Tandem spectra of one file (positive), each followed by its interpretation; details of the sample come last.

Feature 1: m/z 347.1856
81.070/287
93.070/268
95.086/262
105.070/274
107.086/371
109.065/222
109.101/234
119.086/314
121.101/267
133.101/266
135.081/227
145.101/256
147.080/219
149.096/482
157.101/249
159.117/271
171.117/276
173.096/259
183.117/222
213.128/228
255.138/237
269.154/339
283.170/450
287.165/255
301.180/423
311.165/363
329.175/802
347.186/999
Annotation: The ion is C20H27O5+. Confidence 1.00. Retention 7.8 min.
Peaks:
  m/z 347.186 C20H27O5+ precursor
  m/z 329.175 C20H25O4+ loss of H2O
  m/z 311.165 C20H23O3+ loss of 2 H2O
  m/z 301.180 C19H25O3+ loss of CH2O2
  m/z 287.165 C18H23O3+ loss of C2H4O2
  m/z 283.170 C19H23O2+ loss of CH2O2 + H2O
  m/z 269.154 C18H21O2+ loss of C2H6O3
  m/z 255.138 C17H19O2+ loss of C3H8O3
  m/z 213.128 C15H17O+
  m/z 183.117 C14H15+
  m/z 173.096 C12H13O+
  m/z 171.117 C13H15+
  m/z 159.117 C12H15+
  m/z 157.101 C12H13+
  m/z 149.096 C10H13O+
  m/z 147.080 C10H11O+
  m/z 145.101 C11H13+
  m/z 135.081 C9H11O+
  m/z 133.101 C10H13+
  m/z 121.101 C9H13+
  m/z 119.086 C9H11+
  m/z 109.101 C8H13+
  m/z 109.065 C7H9O+
  m/z 107.086 C8H11+
  m/z 105.070 C8H9+
  m/z 95.086 C7H11+
  m/z 93.070 C7H9+
  m/z 81.070 C6H9+

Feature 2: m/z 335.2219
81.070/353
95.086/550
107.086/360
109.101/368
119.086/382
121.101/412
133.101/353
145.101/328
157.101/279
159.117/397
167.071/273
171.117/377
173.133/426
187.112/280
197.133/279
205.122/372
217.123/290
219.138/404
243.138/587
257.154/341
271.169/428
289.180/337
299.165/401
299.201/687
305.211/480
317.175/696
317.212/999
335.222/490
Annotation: The ion is C20H31O4+. Confidence 1.00. Retention 7.9 min.
Peaks:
  m/z 335.222 C20H31O4+ precursor
  m/z 317.212 C20H29O3+ loss of H2O
  m/z 305.211 C19H29O3+ loss of CH2O
  m/z 299.201 C20H27O2+ loss of 2 H2O
  m/z 289.180 C18H25O3+ loss of C2H6O
  m/z 271.169 C18H23O2+ loss of C2H8O2
  m/z 257.154 C17H21O2+ loss of C3H10O2
  m/z 219.138 C14H19O2+
  m/z 217.123 C14H17O2+
  m/z 205.122 C13H17O2+
  m/z 187.112 C13H15O+
  m/z 173.133 C13H17+
  m/z 171.117 C13H15+
  m/z 167.071 C9H11O3+
  m/z 159.117 C12H15+
  m/z 157.101 C12H13+
  m/z 145.101 C11H13+
  m/z 133.101 C10H13+
  m/z 121.101 C9H13+
  m/z 119.086 C9H11+
  m/z 109.101 C8H13+
  m/z 107.086 C8H11+
  m/z 95.086 C7H11+
  m/z 81.070 C6H9+

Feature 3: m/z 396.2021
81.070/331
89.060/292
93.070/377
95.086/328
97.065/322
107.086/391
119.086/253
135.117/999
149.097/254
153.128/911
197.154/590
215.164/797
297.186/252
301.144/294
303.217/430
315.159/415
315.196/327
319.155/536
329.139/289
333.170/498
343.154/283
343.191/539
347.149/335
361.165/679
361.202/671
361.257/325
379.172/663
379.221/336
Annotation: The ion is C20H30NO7+. Confidence 1.00. Retention 7.9 min.
Peaks:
  m/z 361.165 C20H25O6+ loss of H2O + NH3
  m/z 347.149 C19H23O6+ loss of CH7NO
  m/z 343.154 C20H23O5+ loss of 2 H2O + NH3
  m/z 333.170 C19H25O5+ loss of CH5NO2
  m/z 329.139 C19H21O5+ loss of CH9NO2
  m/z 319.155 C18H23O5+ loss of C2H7NO2
  m/z 315.159 C19H23O4+ loss of CH7NO3
  m/z 301.144 C18H21O4+ loss of C2H9NO3
  m/z 215.164 C12H23O3+
  m/z 197.154 C12H21O2+
  m/z 153.128 C10H17O+
  m/z 149.097 C10H13O+
  m/z 135.117 C10H15+
  m/z 119.086 C9H11+
  m/z 107.086 C8H11+
  m/z 97.065 C6H9O+
  m/z 95.086 C7H11+
  m/z 93.070 C7H9+
  m/z 89.060 C4H9O2+
  m/z 81.070 C6H9+

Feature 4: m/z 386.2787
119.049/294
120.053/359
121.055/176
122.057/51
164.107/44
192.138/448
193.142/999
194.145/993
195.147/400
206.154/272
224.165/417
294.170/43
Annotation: No confident match or formula. Retention 7.9 min.

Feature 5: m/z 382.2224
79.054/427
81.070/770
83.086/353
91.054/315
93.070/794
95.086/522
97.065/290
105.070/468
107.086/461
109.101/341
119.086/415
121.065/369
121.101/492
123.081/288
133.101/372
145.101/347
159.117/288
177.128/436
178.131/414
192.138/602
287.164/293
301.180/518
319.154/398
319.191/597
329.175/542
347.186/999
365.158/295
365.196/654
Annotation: The ion is C20H32NO6+. Confidence 1.00. Retention 8.0 min.
Peaks:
  m/z 365.196 C20H29O6+ loss of NH3
  m/z 347.186 C20H27O5+ loss of H2O + NH3
  m/z 329.175 C20H25O4+ loss of 2 H2O + NH3
  m/z 319.191 C19H27O4+ loss of CH5NO2
  m/z 319.154 C18H23O5+ loss of C2H9NO
  m/z 301.180 C19H25O3+ loss of CH7NO3
  m/z 287.164 C18H23O3+ loss of C2H9NO3
  m/z 192.138 C12H18NO+
  m/z 177.128 C12H17O+
  m/z 159.117 C12H15+
  m/z 145.101 C11H13+
  m/z 133.101 C10H13+
  m/z 123.081 C8H11O+
  m/z 121.101 C9H13+
  m/z 121.065 C8H9O+
  m/z 119.086 C9H11+
  m/z 109.101 C8H13+
  m/z 107.086 C8H11+
  m/z 105.070 C8H9+
  m/z 97.065 C6H9O+
  m/z 95.086 C7H11+
  m/z 93.070 C7H9+
  m/z 91.054 C7H7+
  m/z 83.086 C6H11+
  m/z 81.070 C6H9+
  m/z 79.054 C6H7+

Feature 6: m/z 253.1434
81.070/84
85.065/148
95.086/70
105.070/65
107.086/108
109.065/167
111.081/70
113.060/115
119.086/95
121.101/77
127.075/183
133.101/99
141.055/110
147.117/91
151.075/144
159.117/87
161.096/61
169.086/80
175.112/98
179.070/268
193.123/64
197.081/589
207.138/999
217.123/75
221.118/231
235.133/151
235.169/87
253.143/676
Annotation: Ion C14H21O4+, likely [M+H]+ of C14H20O4; structure open. Confidence 0.90. Retention 8.0 min.
Peaks:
  m/z 253.143 C14H21O4+ precursor
  m/z 235.133 C14H19O3+ loss of H2O
  m/z 221.118 C13H17O3+ loss of CH4O
  m/z 217.123 C14H17O2+ loss of 2 H2O
  m/z 207.138 C13H19O2+ loss of CH2O2
  m/z 197.081 C10H13O4+ loss of C4H8
  m/z 193.123 C12H17O2+ loss of C2H4O2
  m/z 179.070 C10H11O3+ loss of C4H10O
  m/z 175.112 C12H15O+ loss of C2H6O3
  m/z 169.086 C9H13O3+ loss of C5H8O
  m/z 161.096 C11H13O+ loss of C3H8O3
  m/z 159.117 C12H15+ loss of C2H6O4
  m/z 151.075 C9H11O2+
  m/z 147.117 C11H15+
  m/z 141.055 C7H9O3+
  m/z 133.101 C10H13+
  m/z 127.075 C7H11O2+
  m/z 121.101 C9H13+
  m/z 119.086 C9H11+
  m/z 113.060 C6H9O2+
  m/z 111.081 C7H11O+
  m/z 109.065 C7H9O+
  m/z 107.086 C8H11+
  m/z 105.070 C8H9+
  m/z 95.086 C7H11+
  m/z 85.065 C5H9O+
  m/z 81.070 C6H9+

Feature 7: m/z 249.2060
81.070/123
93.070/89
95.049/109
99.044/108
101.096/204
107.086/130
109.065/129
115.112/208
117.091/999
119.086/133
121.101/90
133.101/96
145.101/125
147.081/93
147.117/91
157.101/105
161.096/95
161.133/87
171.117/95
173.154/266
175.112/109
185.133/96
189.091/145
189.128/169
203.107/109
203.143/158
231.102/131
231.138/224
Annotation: Ion C13H29O4+, likely [M+H]+ of C13H28O4; structure open. Likely class: Organooxygen compounds. Confidence 0.92. Retention 8.0 min.
Peaks:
  m/z 173.154 C10H21O2+ loss of C3H8O2
  m/z 161.133 C12H17+ loss of CH12O4
  m/z 147.117 C11H15+
  m/z 133.101 C10H13+
  m/z 121.101 C9H13+
  m/z 119.086 C9H11+
  m/z 117.091 C6H13O2+
  m/z 115.112 C7H15O+
  m/z 109.065 C7H9O+
  m/z 107.086 C8H11+
  m/z 101.096 C6H13O+
  m/z 99.044 C5H7O2+
  m/z 95.049 C6H7O+
  m/z 93.070 C7H9+
  m/z 81.070 C6H9+

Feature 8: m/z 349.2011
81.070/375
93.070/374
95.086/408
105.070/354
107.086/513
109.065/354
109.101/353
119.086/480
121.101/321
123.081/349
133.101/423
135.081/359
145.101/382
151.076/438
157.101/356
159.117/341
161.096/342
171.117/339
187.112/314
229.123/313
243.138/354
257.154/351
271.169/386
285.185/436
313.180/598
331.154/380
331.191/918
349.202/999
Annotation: Ion C20H29O5+, likely [M+H]+ of C20H28O5; structure open. Confidence 0.89. Retention 8.1 min.
Peaks:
  m/z 349.202 C20H29O5+ precursor
  m/z 331.191 C20H27O4+ loss of H2O
  m/z 313.180 C20H25O3+ loss of 2 H2O
  m/z 285.185 C19H25O2+ loss of CH2O2 + H2O
  m/z 271.169 C18H23O2+ loss of C2H6O3
  m/z 257.154 C17H21O2+ loss of C3H8O3
  m/z 243.138 C16H19O2+
  m/z 229.123 C15H17O2+
  m/z 187.112 C13H15O+
  m/z 171.117 C13H15+
  m/z 161.096 C11H13O+
  m/z 159.117 C12H15+
  m/z 157.101 C12H13+
  m/z 151.076 C9H11O2+
  m/z 145.101 C11H13+
  m/z 135.081 C9H11O+
  m/z 133.101 C10H13+
  m/z 123.081 C8H11O+
  m/z 121.101 C9H13+
  m/z 119.086 C9H11+
  m/z 109.101 C8H13+
  m/z 109.065 C7H9O+
  m/z 107.086 C8H11+
  m/z 105.070 C8H9+
  m/z 95.086 C7H11+
  m/z 93.070 C7H9+
  m/z 81.070 C6H9+

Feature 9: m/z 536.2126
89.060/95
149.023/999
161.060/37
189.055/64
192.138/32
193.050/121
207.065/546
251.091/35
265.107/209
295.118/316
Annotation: Ion C26H34NO11+, likely [M+NH4]+ of C26H30O11; structure open. Confidence 0.97. Retention 8.1 min.
Peaks:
  m/z 295.118 C15H19O6+
  m/z 265.107 C14H17O5+
  m/z 207.065 C11H11O4+
  m/z 193.050 C10H9O4+
  m/z 189.055 C11H9O3+
  m/z 149.023 C8H5O3+
  m/z 89.060 C4H9O2+

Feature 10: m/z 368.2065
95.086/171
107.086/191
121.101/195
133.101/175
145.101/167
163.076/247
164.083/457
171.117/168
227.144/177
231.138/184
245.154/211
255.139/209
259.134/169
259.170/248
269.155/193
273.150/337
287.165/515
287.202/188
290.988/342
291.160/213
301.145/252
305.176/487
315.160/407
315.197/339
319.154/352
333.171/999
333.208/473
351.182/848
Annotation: Ion C19H30NO6+, likely [M+NH4]+ of C19H26O6; structure open. Confidence 0.96. Retention 8.1 min.
Peaks:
  m/z 333.171 C19H25O5+ loss of H2O + NH3
  m/z 319.154 C18H23O5+ loss of CH7NO
  m/z 315.160 C19H23O4+ loss of 2 H2O + NH3
  m/z 255.139 C17H19O2+
  m/z 245.154 C16H21O2+
  m/z 231.138 C15H19O2+
  m/z 227.144 C16H19O+
  m/z 171.117 C13H15+
  m/z 164.083 C10H12O2+•
  m/z 163.076 C10H11O2+
  m/z 145.101 C11H13+
  m/z 133.101 C10H13+
  m/z 121.101 C9H13+
  m/z 107.086 C8H11+
  m/z 95.086 C7H11+

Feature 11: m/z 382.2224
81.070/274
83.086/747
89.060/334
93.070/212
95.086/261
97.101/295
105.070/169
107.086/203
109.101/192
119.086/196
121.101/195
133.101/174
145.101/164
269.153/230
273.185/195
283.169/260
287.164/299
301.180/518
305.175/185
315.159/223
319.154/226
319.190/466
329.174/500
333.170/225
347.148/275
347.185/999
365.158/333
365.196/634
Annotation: Ion C20H32NO6+, likely [M+NH4]+ of C20H28O6; structure open. Confidence 0.99. Retention 8.1 min.
Peaks:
  m/z 365.196 C20H29O6+ loss of NH3
  m/z 347.185 C20H27O5+ loss of H2O + NH3
  m/z 333.170 C19H25O5+ loss of CH7NO
  m/z 329.174 C20H25O4+ loss of 2 H2O + NH3
  m/z 319.190 C19H27O4+ loss of CH5NO2
  m/z 319.154 C18H23O5+ loss of C2H9NO
  m/z 315.159 C19H23O4+ loss of CH9NO2
  m/z 305.175 C18H25O4+ loss of C2H7NO2
  m/z 301.180 C19H25O3+ loss of CH7NO3
  m/z 287.164 C18H23O3+ loss of C2H9NO3
  m/z 283.169 C19H23O2+ loss of CH9NO4
  m/z 273.185 C18H25O2+
  m/z 269.153 C18H21O2+
  m/z 145.101 C11H13+
  m/z 133.101 C10H13+
  m/z 121.101 C9H13+
  m/z 119.086 C9H11+
  m/z 109.101 C8H13+
  m/z 107.086 C8H11+
  m/z 105.070 C8H9+
  m/z 97.101 C7H13+
  m/z 95.086 C7H11+
  m/z 93.070 C7H9+
  m/z 89.060 C4H9O2+
  m/z 83.086 C6H11+
  m/z 81.070 C6H9+

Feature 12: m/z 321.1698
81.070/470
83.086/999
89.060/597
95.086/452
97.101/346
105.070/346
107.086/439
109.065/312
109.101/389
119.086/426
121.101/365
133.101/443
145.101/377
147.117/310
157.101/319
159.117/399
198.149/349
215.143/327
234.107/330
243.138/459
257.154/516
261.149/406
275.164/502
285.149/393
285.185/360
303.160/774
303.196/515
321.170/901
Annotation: The ion is C18H25O5+. Confidence 1.00. Retention 8.1 min.
Peaks:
  m/z 321.170 C18H25O5+ precursor
  m/z 303.160 C18H23O4+ loss of H2O
  m/z 285.149 C18H21O3+ loss of 2 H2O
  m/z 275.164 C17H23O3+ loss of CH2O2
  m/z 261.149 C16H21O3+ loss of C2H4O2
  m/z 257.154 C17H21O2+ loss of CH2O2 + H2O
  m/z 243.138 C16H19O2+ loss of C2H6O3
  m/z 215.143 C15H19O+
  m/z 159.117 C12H15+
  m/z 157.101 C12H13+
  m/z 147.117 C11H15+
  m/z 145.101 C11H13+
  m/z 133.101 C10H13+
  m/z 121.101 C9H13+
  m/z 119.086 C9H11+
  m/z 109.101 C8H13+
  m/z 109.065 C7H9O+
  m/z 107.086 C8H11+
  m/z 105.070 C8H9+
  m/z 97.101 C7H13+
  m/z 95.086 C7H11+
  m/z 83.086 C6H11+
  m/z 81.070 C6H9+

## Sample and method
Source given for the study: environmental samples
Instrument: Q Exactive
Study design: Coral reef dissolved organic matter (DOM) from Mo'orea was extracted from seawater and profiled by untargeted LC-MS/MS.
Setting: coral reef, Mo'orea
Method: Q Exactive LC-MS/MS, PPL extract
Material: seawater DOM (PPL extract)
Study: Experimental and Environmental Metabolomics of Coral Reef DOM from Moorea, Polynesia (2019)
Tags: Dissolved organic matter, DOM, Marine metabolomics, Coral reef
